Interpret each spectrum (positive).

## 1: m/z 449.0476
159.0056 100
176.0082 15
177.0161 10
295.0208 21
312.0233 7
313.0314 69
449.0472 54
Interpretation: C21H14NaO10+; most likely C21H14O10 as [M+Na]+. No structure assigned. Class: Depsides and depsidones. Confidence 0.97.
Assigned peaks: m/z 159.0056 C7H4NaO3+; m/z 176.0082 C7H5NaO4+•; m/z 177.0161 C7H6NaO4+; m/z 295.0208 C14H8NaO6+; m/z 313.0314 C14H10NaO7+; m/z 449.0472 C21H14NaO10+ (precursor)

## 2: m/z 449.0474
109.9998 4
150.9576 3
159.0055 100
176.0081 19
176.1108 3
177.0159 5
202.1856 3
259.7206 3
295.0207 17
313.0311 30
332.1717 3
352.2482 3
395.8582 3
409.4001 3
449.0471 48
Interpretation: C21H14NaO10+; most likely C21H14O10 as [M+Na]+. No structure assigned. Class: Depsides and depsidones. Confidence 0.96.
Assigned peaks: m/z 159.0055 C7H4NaO3+; m/z 176.0081 C7H5NaO4+•; m/z 177.0159 C7H6NaO4+; m/z 295.0207 C14H8NaO6+; m/z 313.0311 C14H10NaO7+; m/z 449.0471 C21H14NaO10+ (precursor)

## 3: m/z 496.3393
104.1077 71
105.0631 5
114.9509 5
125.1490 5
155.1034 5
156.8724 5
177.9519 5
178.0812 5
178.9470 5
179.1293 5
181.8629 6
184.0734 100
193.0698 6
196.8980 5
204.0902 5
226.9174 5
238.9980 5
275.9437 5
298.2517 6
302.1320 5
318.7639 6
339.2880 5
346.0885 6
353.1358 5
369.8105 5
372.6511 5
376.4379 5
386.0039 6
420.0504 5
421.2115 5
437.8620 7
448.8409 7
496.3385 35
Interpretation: [M+H]+ of LPC 16:0, C24H50NO7P (rule-based lipid annotation).
Assigned peaks: m/z 104.1077 C5H14NO+; m/z 184.0734 C5H15NO4P+; m/z 496.3385 C24H51NO7P+ (precursor)

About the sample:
Organism or sample type: Bathymodiolus puteoserpentis
Method: AP-MALDI imaging, DHB matrix, positive mode
Dataset: MetaboLights MTBLS805 - GNPS Spatial metabolomics of in situ, host-microbe interactions (On-tissue MALDI imaging MS/MS assay)
MassIVE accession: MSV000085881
